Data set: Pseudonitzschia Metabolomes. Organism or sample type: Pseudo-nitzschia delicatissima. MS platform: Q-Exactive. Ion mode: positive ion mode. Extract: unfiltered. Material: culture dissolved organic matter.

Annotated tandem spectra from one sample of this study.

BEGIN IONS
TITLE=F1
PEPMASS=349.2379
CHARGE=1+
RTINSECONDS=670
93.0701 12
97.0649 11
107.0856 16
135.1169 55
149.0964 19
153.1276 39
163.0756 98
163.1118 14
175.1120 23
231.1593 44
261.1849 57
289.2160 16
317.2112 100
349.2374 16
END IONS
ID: C21H33O4+; most likely C21H32O4 as [M+H]+. No structure assigned.
Peak assignments: 93.0701: C7H9+; 97.0649: C6H9O+; 107.0856: C8H11+; 135.1169: C10H15+; 149.0964: C10H13O+; 153.1276: C10H17O+ (C11H16O3 lost); 163.0756: C10H11O2+ (C11H22O2 lost); 163.1118: C11H15O+ (C10H18O3 lost); 175.1120: C12H15O+ (C9H18O3 lost); 231.1593: C12H23O4+ (C9H10 lost); 261.1849: C17H25O2+ (C4H8O2 lost); 289.2160: C19H29O2+ (C2H4O2 lost); 317.2112: C20H29O3+ (CH4O lost); 349.2374: precursor

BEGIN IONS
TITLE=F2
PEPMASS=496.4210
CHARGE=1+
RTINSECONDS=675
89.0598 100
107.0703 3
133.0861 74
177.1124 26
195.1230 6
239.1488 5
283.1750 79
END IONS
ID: C26H58NO7+; most likely C26H54O7 as [M+NH4]+. No structure assigned.
Ranked candidates for C26H54O7 [M+NH4]+: 3,6,9,12,15,18-Hexaoxadotriacontan-1-ol, CCCCCCCCCCCCCCOCCOCCOCCOCCOCCOCCO 0.30; CCCCCCCCCCCCC(C)OCCOCCOCCOCCOCCOCCO (in silico) 0.07; other 0.63
Peak assignments: 195.1230: C8H19O5+; 239.1488: C10H23O6+; 283.1750: C12H27O7+

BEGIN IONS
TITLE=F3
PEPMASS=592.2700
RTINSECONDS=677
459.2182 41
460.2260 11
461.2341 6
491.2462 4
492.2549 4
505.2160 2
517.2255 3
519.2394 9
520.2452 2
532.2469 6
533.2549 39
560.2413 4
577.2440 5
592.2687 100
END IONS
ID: Unknown.

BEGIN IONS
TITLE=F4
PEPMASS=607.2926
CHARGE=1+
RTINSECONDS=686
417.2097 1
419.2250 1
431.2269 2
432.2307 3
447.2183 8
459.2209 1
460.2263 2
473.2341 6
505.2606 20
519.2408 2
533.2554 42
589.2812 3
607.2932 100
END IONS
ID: C36H39N4O5+; most likely C36H38N4O5 as [M+H]+. No structure assigned.
Ranked candidates for C36H38N4O5 [M+H]+: C=Cc1c(C)c2cc3[nH]c(c(C)c3C=C)c(=O)c3nc(cc4[nH]c(cc1[nH]2)c(C)c4CCC(=O)OC)C(CCC(=O)OC)=C3C 0.07; C=Cc1c(C)c2cc3nc(cc4[nH]c(cc5nc(cc1[nH]2)C1(C)OC51C=C)c(C)c4CCC(=O)OC)C(CCC(=O)OC)=C3C 0.06; C=Cc1c(C)c2cc3nc(cc4[nH]c(cc5nc(cc1[nH]2)C(C)=C5CC)c(C)c4C(=O)CC(=O)OC)C(CCC(=O)OC)=C3C (in silico) 0.03; other 0.84
Peak assignments: 505.2606: C32H33N4O2+ (C4H6O3 lost); 533.2554: C33H33N4O3+ (C3H6O2 lost); 589.2812: C36H37N4O4+ (H2O lost); 607.2932: precursor

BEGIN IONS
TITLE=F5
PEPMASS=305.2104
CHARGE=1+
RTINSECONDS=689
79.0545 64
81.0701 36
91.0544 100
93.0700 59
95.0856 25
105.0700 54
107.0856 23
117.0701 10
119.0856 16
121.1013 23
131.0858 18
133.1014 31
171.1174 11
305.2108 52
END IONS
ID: The ion is C19H29O3+.
Peak assignments: 79.0545: C6H7+; 81.0701: C6H9+; 91.0544: C7H7+; 93.0700: C7H9+; 95.0856: C7H11+; 105.0700: C8H9+; 107.0856: C8H11+ (C11H18O3 lost); 117.0701: C9H9+ (C10H20O3 lost); 119.0856: C9H11+ (C10H18O3 lost); 121.1013: C9H13+ (C10H16O3 lost); 131.0858: C10H11+ (C9H18O3 lost); 133.1014: C10H13+ (C9H16O3 lost); 171.1174: C13H15+ (C6H14O3 lost); 305.2108: precursor

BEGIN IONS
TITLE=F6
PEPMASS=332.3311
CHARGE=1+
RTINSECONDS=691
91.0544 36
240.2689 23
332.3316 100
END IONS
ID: [M]+ of C23H42N: Benzyl-dimethyl-tetradecylammonium, CCCCCCCCCCCCCC[N+](C)(C)Cc1ccccc1, or an isomer much like it.
Ranked candidates for C23H42N [M]+: Benzyl-dimethyl-tetradecylammonium, CCCCCCCCCCCCCC[N+](C)(C)Cc1ccccc1 0.99; other 0.01
Peak assignments: 91.0544: C7H7+; 240.2689: C16H34N+ (C7H8 lost); 332.3316: precursor

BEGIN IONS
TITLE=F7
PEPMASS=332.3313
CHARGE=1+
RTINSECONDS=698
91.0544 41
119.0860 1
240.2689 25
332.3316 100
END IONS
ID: [M]+ of C23H42N: Benzyl-dimethyl-tetradecylammonium, CCCCCCCCCCCCCC[N+](C)(C)Cc1ccccc1, or an isomer much like it.
Ranked candidates for C23H42N [M]+: Benzyl-dimethyl-tetradecylammonium, CCCCCCCCCCCCCC[N+](C)(C)Cc1ccccc1 0.99; other 0.01
Peak assignments: 91.0544: C7H7+; 240.2689: C16H34N+ (C7H8 lost); 332.3316: precursor

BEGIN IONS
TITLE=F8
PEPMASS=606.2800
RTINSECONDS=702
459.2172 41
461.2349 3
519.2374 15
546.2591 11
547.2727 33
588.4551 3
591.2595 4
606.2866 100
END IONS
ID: No annotation.

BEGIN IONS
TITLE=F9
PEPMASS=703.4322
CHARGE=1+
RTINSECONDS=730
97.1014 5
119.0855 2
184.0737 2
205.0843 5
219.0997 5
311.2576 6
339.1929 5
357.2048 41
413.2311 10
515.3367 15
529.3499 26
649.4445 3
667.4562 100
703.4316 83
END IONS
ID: No confident match or formula.

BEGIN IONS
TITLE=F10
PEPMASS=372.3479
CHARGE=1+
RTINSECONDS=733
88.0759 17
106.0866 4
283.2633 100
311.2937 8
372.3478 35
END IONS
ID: C22H46NO3+; most likely C22H45NO3 as [M+H]+. No structure assigned.
Ranked candidates: N,N-bis(2-hydroxyethyl)octadecanamide, CCCCCCCCCCCCCCCCCC(=O)N(CCO)CCO as [M+H]+ 0.07; 2-(2-hydroxyethylamino)ethyl octadecanoate, CCCCCCCCCCCCCCCCCC(=O)OCCNCCO as [M+H]+ 0.07; 2-hexadecanoyloxyethyl-(2-hydroxyethyl)-dimethylazanium, CCCCCCCCCCCCCCCC(=O)OCC[N+](C)(C)CCO as [M]+ 0.03; other 0.83
Peak assignments: 88.0759: C4H10NO+; 106.0866: C4H12NO2+; 283.2633: C18H35O2+ (C4H11NO lost); 311.2937: C20H39O2+ (C2H7NO lost); 372.3478: precursor

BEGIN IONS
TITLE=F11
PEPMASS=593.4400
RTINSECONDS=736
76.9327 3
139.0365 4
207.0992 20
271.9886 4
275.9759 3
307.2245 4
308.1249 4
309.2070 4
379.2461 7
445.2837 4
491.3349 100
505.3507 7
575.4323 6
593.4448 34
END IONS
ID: Unassigned.

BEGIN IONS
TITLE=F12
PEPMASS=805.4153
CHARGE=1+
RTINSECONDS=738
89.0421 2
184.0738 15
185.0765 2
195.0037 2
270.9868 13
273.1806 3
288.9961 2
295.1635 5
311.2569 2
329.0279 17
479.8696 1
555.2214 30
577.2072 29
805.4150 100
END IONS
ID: Unknown.

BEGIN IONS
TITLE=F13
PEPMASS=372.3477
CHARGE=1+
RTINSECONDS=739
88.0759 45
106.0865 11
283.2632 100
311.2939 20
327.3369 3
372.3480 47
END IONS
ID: C22H46NO3+; most likely C22H45NO3 as [M+H]+. No structure assigned.
Ranked candidates: N,N-bis(2-hydroxyethyl)octadecanamide, CCCCCCCCCCCCCCCCCC(=O)N(CCO)CCO as [M+H]+ 0.07; 2-(2-hydroxyethylamino)ethyl octadecanoate, CCCCCCCCCCCCCCCCCC(=O)OCCNCCO as [M+H]+ 0.07; 2-hexadecanoyloxyethyl-(2-hydroxyethyl)-dimethylazanium, CCCCCCCCCCCCCCCC(=O)OCC[N+](C)(C)CCO as [M]+ 0.03; other 0.83
Peak assignments: 88.0759: C4H10NO+; 106.0865: C4H12NO2+; 283.2632: C18H35O2+ (C4H11NO lost); 311.2939: C20H39O2+ (C2H7NO lost); 372.3480: precursor

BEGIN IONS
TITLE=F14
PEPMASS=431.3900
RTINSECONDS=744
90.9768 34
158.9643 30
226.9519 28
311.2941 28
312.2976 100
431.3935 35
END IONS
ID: Unknown.

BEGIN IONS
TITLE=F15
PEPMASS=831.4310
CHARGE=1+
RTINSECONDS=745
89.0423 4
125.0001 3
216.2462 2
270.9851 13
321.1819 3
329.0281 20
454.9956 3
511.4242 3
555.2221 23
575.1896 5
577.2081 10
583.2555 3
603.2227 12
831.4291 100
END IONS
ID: No confident match or formula.

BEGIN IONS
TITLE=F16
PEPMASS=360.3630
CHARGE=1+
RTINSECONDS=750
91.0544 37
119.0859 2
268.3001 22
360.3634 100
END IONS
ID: [M]+ of C25H46N: Cetalkonium, CCCCCCCCCCCCCCCC[N+](C)(C)Cc1ccccc1, or an isomer much like it.
Ranked candidates for C25H46N [M]+: Cetalkonium, CCCCCCCCCCCCCCCC[N+](C)(C)Cc1ccccc1 0.97; other 0.03
Peak assignments: 91.0544: C7H7+; 119.0859: C9H11+; 268.3001: C18H38N+ (C7H8 lost); 360.3634: precursor

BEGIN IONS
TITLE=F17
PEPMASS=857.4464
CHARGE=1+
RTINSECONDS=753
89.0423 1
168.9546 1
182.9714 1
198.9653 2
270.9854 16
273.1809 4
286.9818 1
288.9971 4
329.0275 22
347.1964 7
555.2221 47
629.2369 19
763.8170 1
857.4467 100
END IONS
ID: Unassigned.

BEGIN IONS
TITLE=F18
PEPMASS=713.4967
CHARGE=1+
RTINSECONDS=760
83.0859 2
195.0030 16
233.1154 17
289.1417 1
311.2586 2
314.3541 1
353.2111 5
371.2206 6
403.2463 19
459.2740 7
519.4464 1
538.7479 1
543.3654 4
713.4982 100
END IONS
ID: Unassigned.

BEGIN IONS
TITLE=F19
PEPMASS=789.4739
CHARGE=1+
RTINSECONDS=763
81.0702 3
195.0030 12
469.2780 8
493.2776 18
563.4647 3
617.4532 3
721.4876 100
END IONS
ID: Unknown.

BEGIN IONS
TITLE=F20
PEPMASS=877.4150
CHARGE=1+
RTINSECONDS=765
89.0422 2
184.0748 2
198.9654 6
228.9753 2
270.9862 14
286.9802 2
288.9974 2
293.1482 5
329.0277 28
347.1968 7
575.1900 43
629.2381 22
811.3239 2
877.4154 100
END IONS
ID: Unassigned.

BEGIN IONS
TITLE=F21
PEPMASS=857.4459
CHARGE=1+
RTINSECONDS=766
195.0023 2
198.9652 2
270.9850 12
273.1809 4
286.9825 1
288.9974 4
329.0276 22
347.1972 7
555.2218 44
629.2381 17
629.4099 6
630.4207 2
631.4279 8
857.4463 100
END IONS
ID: Unknown.

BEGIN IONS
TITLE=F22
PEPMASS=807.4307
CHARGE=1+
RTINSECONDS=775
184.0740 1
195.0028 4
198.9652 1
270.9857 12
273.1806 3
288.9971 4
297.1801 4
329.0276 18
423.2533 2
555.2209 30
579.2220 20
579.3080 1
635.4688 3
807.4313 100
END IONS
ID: Unknown.

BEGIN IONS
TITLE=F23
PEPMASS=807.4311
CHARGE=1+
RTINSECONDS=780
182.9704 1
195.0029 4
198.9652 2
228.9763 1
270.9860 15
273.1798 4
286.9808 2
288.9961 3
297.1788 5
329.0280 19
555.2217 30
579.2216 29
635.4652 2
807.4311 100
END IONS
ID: Not annotated.

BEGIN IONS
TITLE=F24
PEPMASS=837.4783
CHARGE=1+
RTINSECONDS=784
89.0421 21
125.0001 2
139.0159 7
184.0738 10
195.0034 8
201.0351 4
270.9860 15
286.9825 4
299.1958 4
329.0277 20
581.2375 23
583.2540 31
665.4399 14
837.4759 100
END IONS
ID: Not annotated.

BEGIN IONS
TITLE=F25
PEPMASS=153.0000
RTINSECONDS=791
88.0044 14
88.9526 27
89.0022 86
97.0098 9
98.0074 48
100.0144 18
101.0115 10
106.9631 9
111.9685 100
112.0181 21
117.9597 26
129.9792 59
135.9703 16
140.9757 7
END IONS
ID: No confident match or formula.

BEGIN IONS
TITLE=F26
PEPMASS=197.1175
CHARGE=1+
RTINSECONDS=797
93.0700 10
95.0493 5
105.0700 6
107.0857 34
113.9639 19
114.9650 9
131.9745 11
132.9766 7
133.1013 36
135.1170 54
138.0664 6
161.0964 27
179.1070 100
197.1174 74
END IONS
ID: [M+H]+ of Loliolide (C11H16O3); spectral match. CC1(C)CC(O)CC2(C)OC(=O)C=C12.
Peak assignments: 93.0700: C7H9+ (C4H8O3 lost); 95.0493: C6H7O+ (C5H10O2 lost); 105.0700: C8H9+ (C3H8O3 lost); 107.0857: C8H11+ (C3H6O3 lost); 133.1013: C10H13+ (CH2O2 + H2O lost); 135.1170: C10H15+ (CH2O3 lost); 161.0964: C11H13O+ (2 H2O lost); 179.1070: C11H15O2+ (H2O lost); 197.1174: precursor

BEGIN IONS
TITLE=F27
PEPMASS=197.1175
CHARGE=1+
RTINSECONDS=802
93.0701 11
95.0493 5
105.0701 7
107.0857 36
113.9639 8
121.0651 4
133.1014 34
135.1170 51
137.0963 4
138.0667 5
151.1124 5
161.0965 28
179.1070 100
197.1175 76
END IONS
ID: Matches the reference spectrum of Loliolide. Formula C11H16O3, ion [M+H]+, structure CC1(C)CC(O)CC2(C)OC(=O)C=C12.
Peak assignments: 93.0701: C7H9+ (C4H8O3 lost); 95.0493: C6H7O+ (C5H10O2 lost); 105.0701: C8H9+ (C3H8O3 lost); 107.0857: C8H11+ (C3H6O3 lost); 121.0651: C8H9O+ (C3H8O2 lost); 133.1014: C10H13+ (CH2O2 + H2O lost); 135.1170: C10H15+ (CH2O3 lost); 137.0963: C9H13O+ (C2H4O2 lost); 151.1124: C10H15O+ (CH2O2 lost); 161.0965: C11H13O+ (2 H2O lost); 179.1070: C11H15O2+ (H2O lost); 197.1175: precursor

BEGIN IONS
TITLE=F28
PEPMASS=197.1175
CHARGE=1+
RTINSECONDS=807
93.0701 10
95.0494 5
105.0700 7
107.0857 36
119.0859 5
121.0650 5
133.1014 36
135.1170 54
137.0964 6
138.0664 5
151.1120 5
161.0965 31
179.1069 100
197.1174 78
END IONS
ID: [M+H]+ of Loliolide (C11H16O3); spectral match. CC1(C)CC(O)CC2(C)OC(=O)C=C12 Regioisomers cannot be ruled out by MS2.
Peak assignments: 93.0701: C7H9+ (C4H8O3 lost); 95.0494: C6H7O+ (C5H10O2 lost); 105.0700: C8H9+ (C3H8O3 lost); 107.0857: C8H11+ (C3H6O3 lost); 119.0859: C9H11+ (C2H6O3 lost); 121.0650: C8H9O+ (C3H8O2 lost); 133.1014: C10H13+ (CH2O2 + H2O lost); 135.1170: C10H15+ (CH2O3 lost); 137.0964: C9H13O+ (C2H4O2 lost); 151.1120: C10H15O+ (CH2O2 lost); 161.0965: C11H13O+ (2 H2O lost); 179.1069: C11H15O2+ (H2O lost); 197.1174: precursor

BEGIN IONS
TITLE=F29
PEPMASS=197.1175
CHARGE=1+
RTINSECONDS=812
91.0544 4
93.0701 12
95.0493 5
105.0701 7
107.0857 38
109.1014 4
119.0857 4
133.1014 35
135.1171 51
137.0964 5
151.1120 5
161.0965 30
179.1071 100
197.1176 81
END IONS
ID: Putatively Loliolide (C11H16O3, [M+H]+): CC1(C)CC(O)CC2(C)OC(=O)C=C12 Regioisomers cannot be ruled out by MS2.
Peak assignments: 91.0544: C7H7+ (C4H10O3 lost); 93.0701: C7H9+ (C4H8O3 lost); 95.0493: C6H7O+ (C5H10O2 lost); 105.0701: C8H9+ (C3H8O3 lost); 107.0857: C8H11+ (C3H6O3 lost); 109.1014: C8H13+ (C3H4O3 lost); 119.0857: C9H11+ (C2H6O3 lost); 133.1014: C10H13+ (CH2O2 + H2O lost); 135.1171: C10H15+ (CH2O3 lost); 137.0964: C9H13O+ (C2H4O2 lost); 151.1120: C10H15O+ (CH2O2 lost); 161.0965: C11H13O+ (2 H2O lost); 179.1071: C11H15O2+ (H2O lost); 197.1176: precursor

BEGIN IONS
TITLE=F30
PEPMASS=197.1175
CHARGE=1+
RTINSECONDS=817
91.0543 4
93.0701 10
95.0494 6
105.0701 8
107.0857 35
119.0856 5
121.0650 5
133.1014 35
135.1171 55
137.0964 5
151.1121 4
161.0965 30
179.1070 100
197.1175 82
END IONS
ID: C11H16O3, seen as [M+H]+. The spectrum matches Loliolide, CC1(C)CC(O)CC2(C)OC(=O)C=C12 (MSI level 2).
Peak assignments: 91.0543: C7H7+ (C4H10O3 lost); 93.0701: C7H9+ (C4H8O3 lost); 95.0494: C6H7O+ (C5H10O2 lost); 105.0701: C8H9+ (C3H8O3 lost); 107.0857: C8H11+ (C3H6O3 lost); 119.0856: C9H11+ (C2H6O3 lost); 121.0650: C8H9O+ (C3H8O2 lost); 133.1014: C10H13+ (CH2O2 + H2O lost); 135.1171: C10H15+ (CH2O3 lost); 137.0964: C9H13O+ (C2H4O2 lost); 151.1121: C10H15O+ (CH2O2 lost); 161.0965: C11H13O+ (2 H2O lost); 179.1070: C11H15O2+ (H2O lost); 197.1175: precursor

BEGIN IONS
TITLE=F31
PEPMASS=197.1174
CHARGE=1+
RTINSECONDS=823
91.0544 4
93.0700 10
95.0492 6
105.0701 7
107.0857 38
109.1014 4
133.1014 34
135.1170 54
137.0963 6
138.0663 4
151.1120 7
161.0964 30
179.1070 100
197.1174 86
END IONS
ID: C11H16O3, seen as [M+H]+. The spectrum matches Loliolide, CC1(C)CC(O)CC2(C)OC(=O)C=C12 (MSI level 2).
Peak assignments: 91.0544: C7H7+ (C4H10O3 lost); 93.0700: C7H9+ (C4H8O3 lost); 95.0492: C6H7O+ (C5H10O2 lost); 105.0701: C8H9+ (C3H8O3 lost); 107.0857: C8H11+ (C3H6O3 lost); 109.1014: C8H13+ (C3H4O3 lost); 133.1014: C10H13+ (CH2O2 + H2O lost); 135.1170: C10H15+ (CH2O3 lost); 137.0963: C9H13O+ (C2H4O2 lost); 151.1120: C10H15O+ (CH2O2 lost); 161.0964: C11H13O+ (2 H2O lost); 179.1070: C11H15O2+ (H2O lost); 197.1174: precursor

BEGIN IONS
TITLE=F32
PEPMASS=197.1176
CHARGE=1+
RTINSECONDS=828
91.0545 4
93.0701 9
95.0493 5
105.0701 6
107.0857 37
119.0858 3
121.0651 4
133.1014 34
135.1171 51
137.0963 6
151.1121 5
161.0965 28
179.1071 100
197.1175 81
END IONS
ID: Level 2: Loliolide | C11H16O3 | [M+H]+ | CC1(C)CC(O)CC2(C)OC(=O)C=C12 Stereochemistry is not determined.
Peak assignments: 91.0545: C7H7+ (C4H10O3 lost); 93.0701: C7H9+ (C4H8O3 lost); 95.0493: C6H7O+ (C5H10O2 lost); 105.0701: C8H9+ (C3H8O3 lost); 107.0857: C8H11+ (C3H6O3 lost); 119.0858: C9H11+ (C2H6O3 lost); 121.0651: C8H9O+ (C3H8O2 lost); 133.1014: C10H13+ (CH2O2 + H2O lost); 135.1171: C10H15+ (CH2O3 lost); 137.0963: C9H13O+ (C2H4O2 lost); 151.1121: C10H15O+ (CH2O2 lost); 161.0965: C11H13O+ (2 H2O lost); 179.1071: C11H15O2+ (H2O lost); 197.1175: precursor

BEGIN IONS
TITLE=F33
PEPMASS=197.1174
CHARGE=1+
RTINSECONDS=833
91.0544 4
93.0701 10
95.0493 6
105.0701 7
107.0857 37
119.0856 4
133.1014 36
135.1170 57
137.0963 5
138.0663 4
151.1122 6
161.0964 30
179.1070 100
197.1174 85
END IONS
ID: Level 2: Loliolide | C11H16O3 | [M+H]+ | CC1(C)CC(O)CC2(C)OC(=O)C=C12.
Peak assignments: 91.0544: C7H7+ (C4H10O3 lost); 93.0701: C7H9+ (C4H8O3 lost); 95.0493: C6H7O+ (C5H10O2 lost); 105.0701: C8H9+ (C3H8O3 lost); 107.0857: C8H11+ (C3H6O3 lost); 119.0856: C9H11+ (C2H6O3 lost); 133.1014: C10H13+ (CH2O2 + H2O lost); 135.1170: C10H15+ (CH2O3 lost); 137.0963: C9H13O+ (C2H4O2 lost); 151.1122: C10H15O+ (CH2O2 lost); 161.0964: C11H13O+ (2 H2O lost); 179.1070: C11H15O2+ (H2O lost); 197.1174: precursor
